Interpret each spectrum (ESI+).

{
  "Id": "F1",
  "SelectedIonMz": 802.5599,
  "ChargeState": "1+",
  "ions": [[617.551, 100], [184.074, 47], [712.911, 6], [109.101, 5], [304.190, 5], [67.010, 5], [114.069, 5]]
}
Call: [M+H]+ of PS 37:2, C43H80NO10P (rule-based lipid annotation).
Peak formulas, by exact mass: 617.551: C40H73O4+ (C3H8NO6P lost); 304.190: C18H26NO3+; 109.101: C8H13+

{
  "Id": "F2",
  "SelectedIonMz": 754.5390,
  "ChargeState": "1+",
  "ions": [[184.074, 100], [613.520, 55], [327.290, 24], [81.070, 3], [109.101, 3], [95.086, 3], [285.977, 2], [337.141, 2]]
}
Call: Composition C42H77NO8P+; not identified further. Class: Glycerophospholipids. Estimated probability 1.00.
Peak formulas, by exact mass: 613.520: C40H69O4+ (C2H8NO4P lost); 327.290: C20H39O3+; 184.074: C5H15NO4P+

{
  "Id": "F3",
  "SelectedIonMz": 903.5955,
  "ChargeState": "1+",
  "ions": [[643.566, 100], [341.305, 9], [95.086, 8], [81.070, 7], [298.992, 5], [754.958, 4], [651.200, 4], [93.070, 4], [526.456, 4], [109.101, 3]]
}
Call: [M+H]+ of PI 39:3, C48H87O13P. Estimated probability 0.91.
Peak formulas, by exact mass: 643.566: C42H75O4+; 341.305: C21H41O3+; 95.086: C7H11+; 81.070: C6H9+

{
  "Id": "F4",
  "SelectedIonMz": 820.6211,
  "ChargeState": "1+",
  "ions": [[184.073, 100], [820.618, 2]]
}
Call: Ion C48H87NO7P+, likely [M+H]+ of C48H86NO7P; structure open. Class: Glycerophospholipids. Estimated probability 0.94.
Peak formulas, by exact mass: 820.618: precursor; 184.073: C5H15NO4P+

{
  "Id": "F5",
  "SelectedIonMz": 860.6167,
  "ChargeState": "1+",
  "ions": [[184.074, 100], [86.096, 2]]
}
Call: Composition C50H87NO8P+; not identified further. Class: Glycerophospholipids. Estimated probability 0.94.
Peak formulas, by exact mass: 184.074: C5H15NO4P+

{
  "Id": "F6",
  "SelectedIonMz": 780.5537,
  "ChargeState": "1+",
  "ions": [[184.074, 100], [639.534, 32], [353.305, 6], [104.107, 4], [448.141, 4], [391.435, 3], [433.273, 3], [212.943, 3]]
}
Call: Composition C44H79NO8P+; not identified further. Class: Glycerophospholipids. Estimated probability 0.98.
Peak formulas, by exact mass: 639.534: C42H71O4+ (C2H8NO4P lost); 353.305: C22H41O3+; 184.074: C5H15NO4P+

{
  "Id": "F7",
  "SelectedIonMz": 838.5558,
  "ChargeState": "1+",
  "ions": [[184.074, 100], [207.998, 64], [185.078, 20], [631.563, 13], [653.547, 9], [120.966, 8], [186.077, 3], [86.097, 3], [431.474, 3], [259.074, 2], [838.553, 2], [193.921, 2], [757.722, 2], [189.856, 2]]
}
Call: Composition C44H82NNaO10P+; not identified further. Another ion of the same compound would help confirm this. Estimated probability 0.90.
Peak formulas, by exact mass: 838.553: precursor; 631.563: C39H76NaO4+; 207.998: C3H8NNaO6P+

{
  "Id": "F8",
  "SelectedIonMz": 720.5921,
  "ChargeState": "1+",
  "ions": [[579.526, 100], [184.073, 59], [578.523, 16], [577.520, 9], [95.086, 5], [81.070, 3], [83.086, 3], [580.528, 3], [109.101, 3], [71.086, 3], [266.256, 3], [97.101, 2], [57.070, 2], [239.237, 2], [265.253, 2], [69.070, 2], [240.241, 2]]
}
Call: Lipid: PC O-32:0 (C40H82NO7P, [M+H]+). Sum composition; the individual chains are not resolved.
Peak formulas, by exact mass: 577.520: C37H69O4+ (C3H14NO3P lost); 184.073: C5H15NO4P+; 95.086: C7H11+

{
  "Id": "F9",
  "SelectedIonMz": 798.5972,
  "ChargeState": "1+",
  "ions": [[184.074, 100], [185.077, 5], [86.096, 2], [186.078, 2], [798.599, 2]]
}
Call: Composition C45H85NO8P+; not identified further. Class: Glycerophospholipids. Estimated probability 1.00.
Peak formulas, by exact mass: 798.599: precursor; 184.074: C5H15NO4P+

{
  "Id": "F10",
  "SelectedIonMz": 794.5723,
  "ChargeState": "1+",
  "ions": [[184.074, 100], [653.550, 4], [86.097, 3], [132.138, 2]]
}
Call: Ion C45H81NO8P+, likely [M+H]+ of C45H80NO8P; structure open. Class: Glycerophospholipids. Estimated probability 1.00.
Peak formulas, by exact mass: 653.550: C43H73O4+ (C2H8NO4P lost); 184.074: C5H15NO4P+

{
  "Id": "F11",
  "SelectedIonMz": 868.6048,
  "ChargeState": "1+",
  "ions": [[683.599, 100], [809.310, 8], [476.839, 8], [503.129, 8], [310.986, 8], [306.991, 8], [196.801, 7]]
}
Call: Composition C46H88NNaO10P+; not identified further. Another ion of the same compound would help confirm this. Estimated probability 0.92.

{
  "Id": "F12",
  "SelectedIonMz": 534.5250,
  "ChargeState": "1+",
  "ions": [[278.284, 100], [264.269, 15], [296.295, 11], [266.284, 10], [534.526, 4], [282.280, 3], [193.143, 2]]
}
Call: Composition C35H68NO2+; not identified further. Class: Sphingolipids. Estimated probability 1.00.
Peak formulas, by exact mass: 534.526: precursor; 296.295: C19H38NO+; 278.284: C19H36N+; 266.284: C18H36N+; 264.269: C18H34N+

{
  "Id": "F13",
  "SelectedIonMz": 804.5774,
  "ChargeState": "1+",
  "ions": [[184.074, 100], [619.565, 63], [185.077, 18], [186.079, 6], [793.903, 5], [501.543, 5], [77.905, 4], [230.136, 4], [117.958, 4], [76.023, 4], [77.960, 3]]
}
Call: PS 37:1, C43H82NO10P, [M+H]+; phosphatidylserine by its class-specific fragments.
Peak formulas, by exact mass: 619.565: C40H75O4+ (C3H8NO6P lost)

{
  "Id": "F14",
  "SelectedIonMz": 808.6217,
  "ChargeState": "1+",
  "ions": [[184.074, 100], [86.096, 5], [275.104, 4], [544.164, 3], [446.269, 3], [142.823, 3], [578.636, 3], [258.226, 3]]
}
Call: Composition C47H87NO7P+; not identified further. Class: Glycerophospholipids. Estimated probability 0.95.
Peak formulas, by exact mass: 184.074: C5H15NO4P+; 86.096: C5H12N+

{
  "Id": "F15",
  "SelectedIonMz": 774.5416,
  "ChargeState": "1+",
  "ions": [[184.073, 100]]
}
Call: Composition C43H78NNaO7P+; not identified further. Another ion of the same compound would help confirm this. Estimated probability 0.90.

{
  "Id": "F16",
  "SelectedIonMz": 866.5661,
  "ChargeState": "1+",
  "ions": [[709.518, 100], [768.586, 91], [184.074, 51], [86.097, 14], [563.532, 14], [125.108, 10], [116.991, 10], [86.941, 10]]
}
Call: Level 4: C51H81NO8P+.
Peak formulas, by exact mass: 184.074: C5H15NO4P+; 86.097: C5H12N+

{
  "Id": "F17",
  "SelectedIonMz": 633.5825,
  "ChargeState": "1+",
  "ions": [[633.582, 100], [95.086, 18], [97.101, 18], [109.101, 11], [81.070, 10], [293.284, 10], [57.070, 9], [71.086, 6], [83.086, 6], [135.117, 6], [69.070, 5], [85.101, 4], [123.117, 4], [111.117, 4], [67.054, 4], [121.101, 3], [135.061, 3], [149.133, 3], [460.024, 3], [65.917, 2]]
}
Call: Ion formula probably C41H77O4+. Class: Glycerolipids. Estimated probability 0.81.
Peak formulas, by exact mass: 633.582: precursor; 293.284: C20H37O+; 149.133: C11H17+; 135.117: C10H15+; 123.117: C9H15+; 121.101: C9H13+; 111.117: C8H15+; 109.101: C8H13+; 97.101: C7H13+; 95.086: C7H11+; 85.101: C6H13+; 83.086: C6H11+; 81.070: C6H9+; 71.086: C5H11+; 69.070: C5H9+; 67.054: C5H7+; 57.070: C4H9+

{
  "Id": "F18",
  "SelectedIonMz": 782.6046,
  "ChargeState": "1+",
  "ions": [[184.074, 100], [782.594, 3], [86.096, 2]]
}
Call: Composition C43H86NNaO7P+; not identified further. Class: Glycerophospholipids. Another ion of the same compound would help confirm this. Estimated probability 0.97.

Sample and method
Sample origin: Homo sapiens
Mass spectrometer: Thermo Q Exactive Orbitrap
Study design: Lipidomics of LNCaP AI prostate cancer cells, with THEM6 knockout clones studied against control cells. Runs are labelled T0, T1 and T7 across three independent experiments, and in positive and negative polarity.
Sample metadata: method: positive polarity, reversed-phase C18; strain: LNCaP AI; material: LNCaP AI cells; extract: butanol-methanol (1:1); chromatography: Reversed phase; Acquity CSH C18 (100 x 2.1mm, 1.7um)
Title: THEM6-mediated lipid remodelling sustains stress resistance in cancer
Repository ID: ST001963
